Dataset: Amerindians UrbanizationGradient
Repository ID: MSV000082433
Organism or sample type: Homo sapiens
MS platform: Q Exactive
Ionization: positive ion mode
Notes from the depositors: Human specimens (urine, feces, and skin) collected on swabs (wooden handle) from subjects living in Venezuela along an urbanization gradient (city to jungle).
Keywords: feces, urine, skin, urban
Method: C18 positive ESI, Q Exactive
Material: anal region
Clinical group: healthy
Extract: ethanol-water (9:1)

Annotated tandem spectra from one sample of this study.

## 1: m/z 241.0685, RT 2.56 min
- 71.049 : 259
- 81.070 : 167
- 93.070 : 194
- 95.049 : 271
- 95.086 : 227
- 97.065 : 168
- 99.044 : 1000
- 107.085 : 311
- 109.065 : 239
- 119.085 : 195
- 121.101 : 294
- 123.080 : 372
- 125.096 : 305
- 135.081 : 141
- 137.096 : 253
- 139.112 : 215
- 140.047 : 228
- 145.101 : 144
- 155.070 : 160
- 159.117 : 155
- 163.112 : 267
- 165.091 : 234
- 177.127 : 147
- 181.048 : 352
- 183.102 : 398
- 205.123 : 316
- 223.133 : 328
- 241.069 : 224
C9H14NaO6+; most likely C9H14O6 as [M+Na]+. No structure assigned. Confidence 0.98.
Peak formulas, by exact mass: 241.069 C9H14NaO6+ precursor; 181.048 C7H10NaO4+ (C2H4O2 lost); 155.070 C8H11O3+ (CH3NaO3 lost); 140.047 C7H8O3+•; 109.065 C7H9O+ (C2H5NaO5 lost); 99.044 C5H7O2+ (C4H7NaO4 lost); 97.065 C6H9O+ (C3H5NaO5 lost); 95.086 C7H11+ (C2H3NaO6 lost); 95.049 C6H7O+ (C3H7NaO5 lost); 93.070 C7H9+ (C2H5NaO6 lost); 81.070 C6H9+ (C3H5NaO6 lost); 71.049 C4H7O+ (C5H7NaO5 lost)

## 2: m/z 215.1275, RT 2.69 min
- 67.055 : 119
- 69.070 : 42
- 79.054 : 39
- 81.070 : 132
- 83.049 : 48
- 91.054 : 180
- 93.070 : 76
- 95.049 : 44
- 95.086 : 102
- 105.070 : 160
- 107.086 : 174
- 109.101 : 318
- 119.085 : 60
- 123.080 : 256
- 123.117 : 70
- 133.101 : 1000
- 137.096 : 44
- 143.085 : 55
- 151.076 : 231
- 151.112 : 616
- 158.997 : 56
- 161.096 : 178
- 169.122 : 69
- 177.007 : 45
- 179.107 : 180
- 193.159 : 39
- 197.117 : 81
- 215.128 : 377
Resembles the [M+H]+ spectrum of Dodecanedioic acid (O=C(O)CCCCCCCCCCC(=O)O, m/z 231.1591); the precursor differs by -CH4. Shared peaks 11, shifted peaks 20. Formula C11H18O4, [M+H]+. The formula is firmer than the structure.
Peak formulas, by exact mass: 215.128 C11H19O4+ precursor; 197.117 C11H17O3+ (H2O lost); 179.107 C11H15O2+ (2 H2O lost); 169.122 C10H17O2+ (CH2O2 lost); 161.096 C11H13O+ (3 H2O lost); 151.112 C10H15O+ (CH2O2 + H2O lost); 143.085 C11H11+ (H8O4 lost); 123.117 C9H15+ (C2H4O4 lost); 119.085 C9H11+ (C2H8O4 lost); 109.101 C8H13+ (C3H6O4 lost); 107.086 C8H11+ (C3H8O4 lost); 105.070 C8H9+ (C3H10O4 lost); 95.086 C7H11+ (C4H8O4 lost); 95.049 C6H7O+ (C5H12O3 lost); 93.070 C7H9+ (C4H10O4 lost); 91.054 C7H7+ (C4H12O4 lost); 83.049 C5H7O+ (C6H12O3 lost); 81.070 C6H9+ (C5H10O4 lost); 79.054 C6H7+ (C5H12O4 lost); 69.070 C5H9+ (C6H10O4 lost); 67.055 C5H7+ (C6H12O4 lost)

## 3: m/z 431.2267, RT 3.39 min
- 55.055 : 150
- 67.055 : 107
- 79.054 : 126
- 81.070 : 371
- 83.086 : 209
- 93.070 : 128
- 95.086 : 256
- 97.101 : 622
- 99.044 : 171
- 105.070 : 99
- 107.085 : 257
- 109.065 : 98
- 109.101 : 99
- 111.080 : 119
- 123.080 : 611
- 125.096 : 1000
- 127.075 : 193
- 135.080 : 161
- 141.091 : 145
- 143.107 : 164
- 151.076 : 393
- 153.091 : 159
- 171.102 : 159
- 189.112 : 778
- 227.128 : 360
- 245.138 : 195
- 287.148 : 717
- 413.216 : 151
The ion is C21H35O9+. Confidence 0.97.
Peak formulas, by exact mass: 413.216 C21H33O8+ (H2O lost); 287.148 C14H23O6+ (C7H12O3 lost); 245.138 C12H21O5+ (C9H14O4 lost); 227.128 C12H19O4+; 189.112 C9H17O4+; 171.102 C9H15O3+; 153.091 C9H13O2+; 151.076 C9H11O2+; 143.107 C8H15O2+; 141.091 C8H13O2+; 127.075 C7H11O2+; 111.080 C7H11O+; 109.101 C8H13+; 109.065 C7H9O+; 107.085 C8H11+; 105.070 C8H9+; 99.044 C5H7O2+; 97.101 C7H13+; 95.086 C7H11+; 93.070 C7H9+; 83.086 C6H11+; 81.070 C6H9+; 79.054 C6H7+; 67.055 C5H7+; 55.055 C4H7+

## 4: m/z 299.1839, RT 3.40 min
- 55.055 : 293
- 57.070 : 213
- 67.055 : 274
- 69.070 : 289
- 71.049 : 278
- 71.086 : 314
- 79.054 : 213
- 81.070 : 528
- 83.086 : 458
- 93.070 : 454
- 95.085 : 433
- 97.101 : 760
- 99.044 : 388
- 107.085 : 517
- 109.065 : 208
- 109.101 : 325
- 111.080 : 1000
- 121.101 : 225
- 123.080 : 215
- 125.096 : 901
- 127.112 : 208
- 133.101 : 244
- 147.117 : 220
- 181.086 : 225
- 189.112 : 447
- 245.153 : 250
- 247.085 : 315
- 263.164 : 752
The ion is C16H27O5+. This ion alone may not settle the call. Confidence 0.96.
Peak formulas, by exact mass: 263.164 C16H23O3+ (2 H2O lost); 245.153 C16H21O2+ (3 H2O lost); 189.112 C9H17O4+ (C7H10O lost); 181.086 C10H13O3+ (C6H14O2 lost); 147.117 C11H15+ (C5H12O5 lost); 127.112 C8H15O+ (C8H12O4 lost); 111.080 C7H11O+ (C9H16O4 lost); 109.101 C8H13+ (C8H14O5 lost); 109.065 C7H9O+ (C9H18O4 lost); 107.085 C8H11+ (C8H16O5 lost); 99.044 C5H7O2+; 97.101 C7H13+; 95.085 C7H11+; 93.070 C7H9+; 83.086 C6H11+; 81.070 C6H9+; 79.054 C6H7+; 71.086 C5H11+; 71.049 C4H7O+; 69.070 C5H9+; 67.055 C5H7+; 57.070 C4H9+; 55.055 C4H7+

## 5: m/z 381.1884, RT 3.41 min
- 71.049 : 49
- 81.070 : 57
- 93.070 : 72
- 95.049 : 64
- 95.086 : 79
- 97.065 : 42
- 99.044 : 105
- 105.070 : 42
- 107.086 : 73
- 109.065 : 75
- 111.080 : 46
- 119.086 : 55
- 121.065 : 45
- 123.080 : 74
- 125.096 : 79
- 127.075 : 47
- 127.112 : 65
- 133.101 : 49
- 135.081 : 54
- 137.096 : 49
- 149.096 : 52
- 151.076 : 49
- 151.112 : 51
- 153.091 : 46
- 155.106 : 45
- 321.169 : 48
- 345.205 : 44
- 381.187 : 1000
The ion is C18H30NaO7+. This ion alone may not settle the call. Confidence 0.93.
Peak formulas, by exact mass: 381.187 C18H30NaO7+ precursor; 155.106 C9H15O2+; 153.091 C9H13O2+; 151.112 C10H15O+; 151.076 C9H11O2+; 149.096 C10H13O+; 137.096 C9H13O+; 127.112 C8H15O+; 127.075 C7H11O2+; 121.065 C8H9O+; 119.086 C9H11+; 111.080 C7H11O+; 109.065 C7H9O+; 107.086 C8H11+; 105.070 C8H9+; 99.044 C5H7O2+; 97.065 C6H9O+; 95.086 C7H11+; 95.049 C6H7O+; 93.070 C7H9+; 81.070 C6H9+; 71.049 C4H7O+

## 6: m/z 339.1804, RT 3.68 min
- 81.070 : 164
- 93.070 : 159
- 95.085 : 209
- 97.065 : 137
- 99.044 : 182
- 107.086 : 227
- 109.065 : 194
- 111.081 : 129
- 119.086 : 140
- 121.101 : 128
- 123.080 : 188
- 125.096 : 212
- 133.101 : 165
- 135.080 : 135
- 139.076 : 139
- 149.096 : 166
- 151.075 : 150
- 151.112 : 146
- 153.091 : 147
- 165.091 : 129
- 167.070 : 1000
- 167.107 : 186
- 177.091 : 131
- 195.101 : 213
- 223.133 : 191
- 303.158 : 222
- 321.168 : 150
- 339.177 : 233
The ion is C18H27O6+. Confidence 0.92.
Peak formulas, by exact mass: 339.177 C18H27O6+ precursor; 321.168 C18H25O5+ (H2O lost); 303.158 C18H23O4+ (2 H2O lost); 223.133 C13H19O3+ (C5H8O3 lost); 195.101 C11H15O3+ (C7H12O3 lost); 177.091 C11H13O2+ (C7H14O4 lost); 167.107 C10H15O2+ (C8H12O4 lost); 167.070 C9H11O3+ (C9H16O3 lost); 165.091 C10H13O2+ (C8H14O4 lost); 153.091 C9H13O2+ (C9H14O4 lost); 151.112 C10H15O+ (C8H12O5 lost); 151.075 C9H11O2+ (C9H16O4 lost); 149.096 C10H13O+ (C8H14O5 lost); 139.076 C8H11O2+; 119.086 C9H11+; 111.081 C7H11O+; 109.065 C7H9O+; 107.086 C8H11+; 99.044 C5H7O2+; 97.065 C6H9O+; 95.085 C7H11+; 93.070 C7H9+; 81.070 C6H9+

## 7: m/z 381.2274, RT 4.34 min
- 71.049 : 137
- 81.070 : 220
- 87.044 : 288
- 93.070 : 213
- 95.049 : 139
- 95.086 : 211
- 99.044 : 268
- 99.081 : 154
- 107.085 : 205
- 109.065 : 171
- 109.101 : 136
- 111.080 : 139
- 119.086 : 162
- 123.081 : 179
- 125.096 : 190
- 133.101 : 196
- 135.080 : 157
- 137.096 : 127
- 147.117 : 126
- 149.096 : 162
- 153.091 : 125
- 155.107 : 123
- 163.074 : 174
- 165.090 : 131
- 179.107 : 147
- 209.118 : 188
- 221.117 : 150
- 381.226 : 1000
Tentative composition C21H33O6+. Confidence 0.64.
Peak formulas, by exact mass: 381.226 C21H33O6+ precursor; 221.117 C13H17O3+ (C8H16O3 lost); 209.118 C12H17O3+ (C9H16O3 lost); 179.107 C11H15O2+; 165.090 C10H13O2+; 155.107 C9H15O2+; 153.091 C9H13O2+; 149.096 C10H13O+; 147.117 C11H15+; 137.096 C9H13O+; 119.086 C9H11+; 111.080 C7H11O+; 109.101 C8H13+; 109.065 C7H9O+; 107.085 C8H11+; 99.081 C6H11O+; 99.044 C5H7O2+; 95.086 C7H11+; 95.049 C6H7O+; 93.070 C7H9+; 87.044 C4H7O2+; 81.070 C6H9+; 71.049 C4H7O+

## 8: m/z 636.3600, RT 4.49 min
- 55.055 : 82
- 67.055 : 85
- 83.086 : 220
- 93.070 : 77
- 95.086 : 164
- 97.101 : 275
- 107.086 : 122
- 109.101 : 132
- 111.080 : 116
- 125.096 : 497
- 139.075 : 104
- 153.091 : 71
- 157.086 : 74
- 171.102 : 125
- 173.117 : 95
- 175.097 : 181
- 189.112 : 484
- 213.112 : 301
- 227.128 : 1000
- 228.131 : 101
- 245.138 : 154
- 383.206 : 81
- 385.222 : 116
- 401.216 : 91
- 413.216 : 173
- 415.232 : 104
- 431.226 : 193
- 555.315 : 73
C30H54NO13+; most likely C30H50O13 as [M+NH4]+. No structure assigned. Confidence 0.98.
Peak formulas, by exact mass: 555.315 C29H47O10+ (CH7NO3 lost); 431.226 C21H35O9+; 415.232 C21H35O8+; 413.216 C21H33O8+; 401.216 C20H33O8+; 385.222 C20H33O7+; 383.206 C20H31O7+; 245.138 C12H21O5+; 227.128 C12H19O4+; 213.112 C11H17O4+; 189.112 C9H17O4+; 175.097 C8H15O4+; 173.117 C9H17O3+; 171.102 C9H15O3+; 157.086 C8H13O3+; 153.091 C9H13O2+; 139.075 C8H11O2+; 111.080 C7H11O+; 109.101 C8H13+; 107.086 C8H11+; 97.101 C7H13+; 95.086 C7H11+; 93.070 C7H9+; 83.086 C6H11+; 67.055 C5H7+; 55.055 C4H7+

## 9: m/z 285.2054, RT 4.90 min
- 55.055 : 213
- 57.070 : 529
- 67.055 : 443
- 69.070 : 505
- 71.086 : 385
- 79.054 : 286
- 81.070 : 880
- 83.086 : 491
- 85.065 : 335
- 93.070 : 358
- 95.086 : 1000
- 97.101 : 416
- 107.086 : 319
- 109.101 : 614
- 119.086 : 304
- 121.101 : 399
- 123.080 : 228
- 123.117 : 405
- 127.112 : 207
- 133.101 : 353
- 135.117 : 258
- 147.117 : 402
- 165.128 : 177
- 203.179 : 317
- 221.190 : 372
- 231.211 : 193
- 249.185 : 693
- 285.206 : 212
Level 3: related to the [M+H]+ ion of Neodihydroprotolichesterinic acid, CC1C(=O)OC(CCCCCCCCCC(C)(C)C)C1C(=O)O, with -C3H6 (-42.0470 Da). 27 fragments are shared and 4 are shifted. That gives C16H28O4 ([M+H]+). The formula is firmer than the structure.
Peak formulas, by exact mass: 285.206 C16H29O4+ precursor; 249.185 C16H25O2+ (2 H2O lost); 221.190 C15H25O+ (CH2O2 + H2O lost); 203.179 C15H23+ (CH6O4 lost); 147.117 C11H15+ (C5H14O4 lost); 135.117 C10H15+ (C6H14O4 lost); 123.117 C9H15+ (C7H14O4 lost); 119.086 C9H11+ (C7H18O4 lost); 109.101 C8H13+ (C8H16O4 lost); 107.086 C8H11+ (C8H18O4 lost); 97.101 C7H13+ (C9H16O4 lost); 95.086 C7H11+ (C9H18O4 lost); 93.070 C7H9+ (C9H20O4 lost); 83.086 C6H11+; 81.070 C6H9+; 79.054 C6H7+; 71.086 C5H11+; 69.070 C5H9+; 67.055 C5H7+; 57.070 C4H9+; 55.055 C4H7+

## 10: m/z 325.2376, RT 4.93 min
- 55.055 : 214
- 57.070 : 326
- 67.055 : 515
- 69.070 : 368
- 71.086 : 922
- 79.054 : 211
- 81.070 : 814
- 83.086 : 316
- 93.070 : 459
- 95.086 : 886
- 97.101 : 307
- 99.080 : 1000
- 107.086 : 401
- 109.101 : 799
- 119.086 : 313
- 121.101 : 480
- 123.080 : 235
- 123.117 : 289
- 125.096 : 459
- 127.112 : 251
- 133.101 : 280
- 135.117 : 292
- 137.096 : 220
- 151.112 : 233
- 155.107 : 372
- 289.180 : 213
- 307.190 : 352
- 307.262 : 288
Tentative composition C19H33O4+. Confidence 0.81.
Peak formulas, by exact mass: 155.107 C9H15O2+ (C10H18O2 lost); 151.112 C10H15O+ (C9H18O3 lost); 137.096 C9H13O+ (C10H20O3 lost); 135.117 C10H15+ (C9H18O4 lost); 127.112 C8H15O+ (C11H18O3 lost); 123.117 C9H15+; 119.086 C9H11+; 109.101 C8H13+; 107.086 C8H11+; 99.080 C6H11O+; 97.101 C7H13+; 95.086 C7H11+; 93.070 C7H9+; 83.086 C6H11+; 81.070 C6H9+; 79.054 C6H7+; 71.086 C5H11+; 69.070 C5H9+; 67.055 C5H7+; 57.070 C4H9+; 55.055 C4H7+

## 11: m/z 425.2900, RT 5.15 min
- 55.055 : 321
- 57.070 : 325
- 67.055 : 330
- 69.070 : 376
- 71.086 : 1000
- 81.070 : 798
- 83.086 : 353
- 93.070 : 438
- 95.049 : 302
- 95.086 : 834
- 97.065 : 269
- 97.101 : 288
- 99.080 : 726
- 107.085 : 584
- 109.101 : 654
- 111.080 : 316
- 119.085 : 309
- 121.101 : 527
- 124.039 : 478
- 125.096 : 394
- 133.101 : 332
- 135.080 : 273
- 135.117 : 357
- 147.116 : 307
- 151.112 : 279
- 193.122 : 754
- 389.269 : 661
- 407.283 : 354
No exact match. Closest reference: FA 18:2;O ([M+H-H2O]+ 279.2319), shifted by +146.0579 (+C6H10O4). (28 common, 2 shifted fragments) Ion formula C24H41O6+. Treat the relationship as a lead only.
Peak formulas, by exact mass: 389.269 C24H37O4+ (2 H2O lost); 147.116 C11H15+; 135.117 C10H15+; 119.085 C9H11+; 111.080 C7H11O+; 109.101 C8H13+; 107.085 C8H11+; 99.080 C6H11O+; 97.101 C7H13+; 97.065 C6H9O+; 95.086 C7H11+; 93.070 C7H9+; 83.086 C6H11+; 81.070 C6H9+; 71.086 C5H11+; 69.070 C5H9+; 67.055 C5H7+; 57.070 C4H9+; 55.055 C4H7+

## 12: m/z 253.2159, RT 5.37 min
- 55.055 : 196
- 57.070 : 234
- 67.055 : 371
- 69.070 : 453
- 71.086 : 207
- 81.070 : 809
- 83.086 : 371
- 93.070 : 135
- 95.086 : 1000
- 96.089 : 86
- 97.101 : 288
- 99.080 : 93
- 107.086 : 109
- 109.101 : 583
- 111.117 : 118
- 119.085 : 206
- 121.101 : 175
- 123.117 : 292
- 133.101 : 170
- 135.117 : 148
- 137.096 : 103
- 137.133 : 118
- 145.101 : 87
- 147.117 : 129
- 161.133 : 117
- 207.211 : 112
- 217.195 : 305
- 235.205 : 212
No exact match. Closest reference: FA 18:2;O ([M+H-H2O]+ 279.2319), shifted by -26.0157 (-C2H2). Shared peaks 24, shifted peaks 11. That gives C16H29O2+. The formula is firmer than the structure.
Peak formulas, by exact mass: 235.205 C16H27O+ (H2O lost); 217.195 C16H25+ (2 H2O lost); 137.133 C10H17+ (C6H12O2 lost); 137.096 C9H13O+ (C7H16O lost); 135.117 C10H15+ (C6H14O2 lost); 123.117 C9H15+ (C7H14O2 lost); 119.085 C9H11+ (C7H18O2 lost); 111.117 C8H15+ (C8H14O2 lost); 109.101 C8H13+ (C8H16O2 lost); 107.086 C8H11+ (C8H18O2 lost); 99.080 C6H11O+ (C10H18O lost); 97.101 C7H13+ (C9H16O2 lost); 95.086 C7H11+ (C9H18O2 lost); 93.070 C7H9+ (C9H20O2 lost); 83.086 C6H11+ (C10H18O2 lost); 81.070 C6H9+ (C10H20O2 lost); 71.086 C5H11+ (C11H18O2 lost); 69.070 C5H9+ (C11H20O2 lost); 67.055 C5H7+ (C11H22O2 lost); 57.070 C4H9+ (C12H20O2 lost); 55.055 C4H7+ (C12H22O2 lost)

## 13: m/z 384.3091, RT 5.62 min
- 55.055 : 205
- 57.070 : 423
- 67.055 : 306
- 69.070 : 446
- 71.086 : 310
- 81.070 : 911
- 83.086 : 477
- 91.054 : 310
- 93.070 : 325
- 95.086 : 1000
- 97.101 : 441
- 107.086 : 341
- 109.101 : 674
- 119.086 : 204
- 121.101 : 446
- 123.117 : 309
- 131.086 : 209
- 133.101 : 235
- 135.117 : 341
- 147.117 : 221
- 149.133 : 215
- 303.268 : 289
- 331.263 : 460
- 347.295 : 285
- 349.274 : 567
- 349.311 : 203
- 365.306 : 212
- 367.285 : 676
C22H42NO4+; most likely C22H38O4 as [M+NH4]+. No structure assigned. Confidence 0.96.
Peak formulas, by exact mass: 367.285 C22H39O4+ (NH3 lost); 349.274 C22H37O3+ (H2O + NH3 lost); 331.263 C22H35O2+ (2 H2O + NH3 lost); 303.268 C21H35O+ (CH7NO3 lost); 149.133 C11H17+; 147.117 C11H15+; 135.117 C10H15+; 131.086 C10H11+; 123.117 C9H15+; 119.086 C9H11+; 109.101 C8H13+; 107.086 C8H11+; 97.101 C7H13+; 95.086 C7H11+; 93.070 C7H9+; 91.054 C7H7+; 83.086 C6H11+; 81.070 C6H9+; 71.086 C5H11+; 69.070 C5H9+; 67.055 C5H7+; 57.070 C4H9+; 55.055 C4H7+

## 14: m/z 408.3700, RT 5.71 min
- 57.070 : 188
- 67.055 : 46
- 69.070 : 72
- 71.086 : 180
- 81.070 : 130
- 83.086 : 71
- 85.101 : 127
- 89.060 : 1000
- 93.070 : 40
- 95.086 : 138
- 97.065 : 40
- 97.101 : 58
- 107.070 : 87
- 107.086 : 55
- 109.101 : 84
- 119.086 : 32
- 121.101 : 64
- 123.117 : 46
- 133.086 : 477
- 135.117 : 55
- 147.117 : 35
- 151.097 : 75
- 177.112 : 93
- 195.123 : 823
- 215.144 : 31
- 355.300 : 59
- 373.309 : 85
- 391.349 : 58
C22H50NO5+; most likely C22H46O5 as [M+NH4]+. No structure assigned. Confidence 0.92.
Possible structures for C22H46O5 [M+NH4]+ (probability): 2-[2-[2-(2-tetradecoxyethoxy)ethoxy]ethoxy]ethanol, CCCCCCCCCCCCCCOCCOCCOCCOCCO 0.44; not listed 0.56
Peak formulas, by exact mass: 195.123 C8H19O5+; 151.097 C6H15O4+; 135.117 C10H15+; 123.117 C9H15+; 109.101 C8H13+; 107.086 C8H11+; 107.070 C4H11O3+; 97.101 C7H13+; 97.065 C6H9O+; 95.086 C7H11+; 93.070 C7H9+; 85.101 C6H13+; 83.086 C6H11+; 81.070 C6H9+; 71.086 C5H11+; 69.070 C5H9+; 67.055 C5H7+; 57.070 C4H9+

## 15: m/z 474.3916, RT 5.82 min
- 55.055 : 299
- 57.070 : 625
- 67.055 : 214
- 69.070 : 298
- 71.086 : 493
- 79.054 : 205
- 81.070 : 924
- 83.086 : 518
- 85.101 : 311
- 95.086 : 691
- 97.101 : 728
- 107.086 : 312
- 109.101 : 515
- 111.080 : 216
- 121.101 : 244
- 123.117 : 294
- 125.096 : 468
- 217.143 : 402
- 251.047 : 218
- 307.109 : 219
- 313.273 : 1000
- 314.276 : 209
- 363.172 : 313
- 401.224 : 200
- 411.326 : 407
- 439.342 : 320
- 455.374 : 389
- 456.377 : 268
The ion is C30H52NO3+. Confidence 0.97.
Peak formulas, by exact mass: 455.374 C30H49NO2+•; 411.326 C28H43O2+ (C2H9NO lost); 313.273 C19H37O3+ (C11H15N lost); 123.117 C9H15+; 111.080 C7H11O+; 109.101 C8H13+; 107.086 C8H11+; 97.101 C7H13+; 95.086 C7H11+; 85.101 C6H13+; 83.086 C6H11+; 81.070 C6H9+; 79.054 C6H7+; 71.086 C5H11+; 69.070 C5H9+; 67.055 C5H7+; 57.070 C4H9+; 55.055 C4H7+

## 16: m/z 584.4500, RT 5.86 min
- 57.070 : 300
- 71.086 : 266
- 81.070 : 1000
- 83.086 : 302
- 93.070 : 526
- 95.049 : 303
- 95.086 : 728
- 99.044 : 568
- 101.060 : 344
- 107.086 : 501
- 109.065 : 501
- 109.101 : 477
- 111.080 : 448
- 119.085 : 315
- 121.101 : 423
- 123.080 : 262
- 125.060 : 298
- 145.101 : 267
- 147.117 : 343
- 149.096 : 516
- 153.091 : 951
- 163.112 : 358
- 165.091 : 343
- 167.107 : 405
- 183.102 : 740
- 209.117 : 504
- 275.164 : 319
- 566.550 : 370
The ion is C33H62NO7+. Confidence 0.93.
Peak formulas, by exact mass: 275.164 C17H23O3+; 209.117 C12H17O3+; 183.102 C10H15O3+; 167.107 C10H15O2+; 165.091 C10H13O2+; 163.112 C11H15O+; 153.091 C9H13O2+; 149.096 C10H13O+; 147.117 C11H15+; 145.101 C11H13+; 125.060 C7H9O2+; 119.085 C9H11+; 111.080 C7H11O+; 109.101 C8H13+; 109.065 C7H9O+; 107.086 C8H11+; 101.060 C5H9O2+; 99.044 C5H7O2+; 95.086 C7H11+; 95.049 C6H7O+; 93.070 C7H9+; 83.086 C6H11+; 81.070 C6H9+; 71.086 C5H11+; 57.070 C4H9+

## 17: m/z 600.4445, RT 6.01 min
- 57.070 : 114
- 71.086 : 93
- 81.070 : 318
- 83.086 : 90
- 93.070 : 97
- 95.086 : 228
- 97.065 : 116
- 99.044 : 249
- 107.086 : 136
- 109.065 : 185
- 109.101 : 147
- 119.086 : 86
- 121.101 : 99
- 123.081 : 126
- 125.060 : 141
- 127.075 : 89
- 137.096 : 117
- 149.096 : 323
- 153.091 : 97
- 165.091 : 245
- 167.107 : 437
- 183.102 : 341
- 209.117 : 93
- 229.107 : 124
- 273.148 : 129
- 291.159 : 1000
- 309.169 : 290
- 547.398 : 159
C33H62NO8+; most likely C33H58O8 as [M+NH4]+. No structure assigned. Confidence 0.97.
Peak formulas, by exact mass: 547.398 C33H55O6+ (2 H2O + NH3 lost); 309.169 C17H25O5+; 291.159 C17H23O4+; 273.148 C17H21O3+; 229.107 C11H17O5+; 209.117 C12H17O3+; 183.102 C10H15O3+; 167.107 C10H15O2+; 165.091 C10H13O2+; 153.091 C9H13O2+; 149.096 C10H13O+; 137.096 C9H13O+; 127.075 C7H11O2+; 125.060 C7H9O2+; 119.086 C9H11+; 109.101 C8H13+; 109.065 C7H9O+; 107.086 C8H11+; 99.044 C5H7O2+; 97.065 C6H9O+; 95.086 C7H11+; 93.070 C7H9+; 83.086 C6H11+; 81.070 C6H9+; 71.086 C5H11+; 57.070 C4H9+

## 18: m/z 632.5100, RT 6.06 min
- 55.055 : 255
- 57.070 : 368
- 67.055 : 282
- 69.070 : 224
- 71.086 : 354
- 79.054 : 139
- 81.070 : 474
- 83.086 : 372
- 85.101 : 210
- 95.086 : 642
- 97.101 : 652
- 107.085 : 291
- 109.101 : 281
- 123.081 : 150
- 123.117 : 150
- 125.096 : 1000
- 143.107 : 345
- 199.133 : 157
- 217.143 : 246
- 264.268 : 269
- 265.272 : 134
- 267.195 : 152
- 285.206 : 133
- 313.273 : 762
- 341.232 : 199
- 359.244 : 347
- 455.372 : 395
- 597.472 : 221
The ion is C35H70NO8+. Confidence 1.00.
Peak formulas, by exact mass: 597.472 C35H65O7+ (H2O + NH3 lost); 455.372 C27H51O5+ (C8H19NO3 lost); 359.244 C19H35O6+; 341.232 C19H33O5+; 313.273 C19H37O3+; 285.206 C16H29O4+; 267.195 C16H27O3+; 264.268 C18H34N+; 217.143 C11H21O4+; 199.133 C11H19O3+; 143.107 C8H15O2+; 123.117 C9H15+; 109.101 C8H13+; 107.085 C8H11+; 97.101 C7H13+; 95.086 C7H11+; 85.101 C6H13+; 83.086 C6H11+; 81.070 C6H9+; 79.054 C6H7+; 71.086 C5H11+; 69.070 C5H9+; 67.055 C5H7+; 57.070 C4H9+; 55.055 C4H7+

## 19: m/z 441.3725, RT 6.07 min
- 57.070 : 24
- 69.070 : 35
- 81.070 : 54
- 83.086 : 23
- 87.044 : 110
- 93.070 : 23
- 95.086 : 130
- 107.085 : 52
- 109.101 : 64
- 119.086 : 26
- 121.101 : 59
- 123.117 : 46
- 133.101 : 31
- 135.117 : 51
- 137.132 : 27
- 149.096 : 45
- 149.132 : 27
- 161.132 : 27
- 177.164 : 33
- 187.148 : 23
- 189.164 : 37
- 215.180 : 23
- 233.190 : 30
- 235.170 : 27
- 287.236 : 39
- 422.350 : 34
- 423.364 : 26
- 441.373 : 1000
Formula C30H48O2, ion [M+H]+. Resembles 11-oxo-alpha-amyrin (CC1CCC2(C)CCC3(C)C(=CC(=O)C4C5(C)CCC(O)C(C)(C)C5CCC43C)C2C1C) but not peak for peak; possibly an isomer.
Peak formulas, by exact mass: 441.373 C30H49O2+ precursor; 423.364 C30H47O+ (H2O lost); 287.236 C20H31O+ (C10H18O lost); 235.170 C15H23O2+; 233.190 C16H25O+; 215.180 C16H23+; 189.164 C14H21+; 187.148 C14H19+; 177.164 C13H21+; 161.132 C12H17+; 149.132 C11H17+; 149.096 C10H13O+; 137.132 C10H17+; 135.117 C10H15+; 123.117 C9H15+; 119.086 C9H11+; 109.101 C8H13+; 107.085 C8H11+; 95.086 C7H11+; 93.070 C7H9+; 83.086 C6H11+; 81.070 C6H9+; 69.070 C5H9+; 57.070 C4H9+

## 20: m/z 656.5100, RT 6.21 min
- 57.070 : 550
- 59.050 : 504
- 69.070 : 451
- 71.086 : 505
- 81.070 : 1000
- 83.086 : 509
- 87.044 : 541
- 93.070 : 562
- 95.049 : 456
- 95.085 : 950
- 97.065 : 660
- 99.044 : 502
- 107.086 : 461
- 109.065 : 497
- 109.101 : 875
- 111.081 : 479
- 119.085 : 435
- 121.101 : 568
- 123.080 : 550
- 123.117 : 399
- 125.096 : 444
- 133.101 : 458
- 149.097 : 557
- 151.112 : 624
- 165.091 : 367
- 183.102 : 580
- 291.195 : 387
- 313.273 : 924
C37H70NO8+; most likely C37H66O8 as [M+NH4]+. No structure assigned. Likely class: Fatty Acyls. Confidence 0.95.
Peak formulas, by exact mass: 313.273 C19H37O3+; 291.195 C18H27O3+; 183.102 C10H15O3+; 165.091 C10H13O2+; 151.112 C10H15O+; 149.097 C10H13O+; 123.117 C9H15+; 119.085 C9H11+; 111.081 C7H11O+; 109.101 C8H13+; 109.065 C7H9O+; 107.086 C8H11+; 99.044 C5H7O2+; 97.065 C6H9O+; 95.085 C7H11+; 95.049 C6H7O+; 93.070 C7H9+; 87.044 C4H7O2+; 83.086 C6H11+; 81.070 C6H9+; 71.086 C5H11+; 69.070 C5H9+; 59.050 C3H7O+; 57.070 C4H9+

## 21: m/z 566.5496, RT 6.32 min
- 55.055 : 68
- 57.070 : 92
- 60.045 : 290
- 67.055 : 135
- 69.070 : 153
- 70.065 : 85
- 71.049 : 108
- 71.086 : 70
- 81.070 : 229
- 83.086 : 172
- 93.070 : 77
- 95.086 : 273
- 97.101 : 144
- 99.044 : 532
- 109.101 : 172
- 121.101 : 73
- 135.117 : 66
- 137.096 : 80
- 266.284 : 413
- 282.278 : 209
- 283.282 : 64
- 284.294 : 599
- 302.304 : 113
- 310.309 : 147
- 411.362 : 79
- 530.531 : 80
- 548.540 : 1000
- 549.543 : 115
C36H72NO3+; most likely C36H71NO3 as [M+H]+. No structure assigned. Confidence 0.97.
Peak formulas, by exact mass: 548.540 C36H70NO2+ (H2O lost); 530.531 C36H68NO+ (2 H2O lost); 302.304 C18H40NO2+; 284.294 C18H38NO+; 282.278 C18H36NO+; 266.284 C18H36N+; 137.096 C9H13O+; 135.117 C10H15+; 109.101 C8H13+; 99.044 C5H7O2+; 97.101 C7H13+; 95.086 C7H11+; 93.070 C7H9+; 83.086 C6H11+; 81.070 C6H9+; 71.086 C5H11+; 71.049 C4H7O+; 70.065 C4H8N+; 69.070 C5H9+; 67.055 C5H7+; 60.045 C2H6NO+; 57.070 C4H9+; 55.055 C4H7+

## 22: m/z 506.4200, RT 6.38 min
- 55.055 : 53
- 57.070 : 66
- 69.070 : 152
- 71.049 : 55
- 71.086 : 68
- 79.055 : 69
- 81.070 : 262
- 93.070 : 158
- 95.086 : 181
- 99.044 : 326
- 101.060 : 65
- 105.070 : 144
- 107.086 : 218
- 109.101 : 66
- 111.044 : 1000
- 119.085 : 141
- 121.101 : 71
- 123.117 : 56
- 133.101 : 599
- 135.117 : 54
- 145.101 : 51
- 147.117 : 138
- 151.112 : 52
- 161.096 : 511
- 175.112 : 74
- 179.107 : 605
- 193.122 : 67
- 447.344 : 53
Tentative composition C31H56NO4+. Confidence 0.77.
Peak formulas, by exact mass: 193.122 C12H17O2+; 179.107 C11H15O2+; 175.112 C12H15O+; 161.096 C11H13O+; 151.112 C10H15O+; 147.117 C11H15+; 145.101 C11H13+; 135.117 C10H15+; 123.117 C9H15+; 119.085 C9H11+; 111.044 C6H7O2+; 109.101 C8H13+; 107.086 C8H11+; 105.070 C8H9+; 101.060 C5H9O2+; 99.044 C5H7O2+; 95.086 C7H11+; 93.070 C7H9+; 81.070 C6H9+; 79.055 C6H7+; 71.086 C5H11+; 71.049 C4H7O+; 69.070 C5H9+; 57.070 C4H9+; 55.055 C4H7+
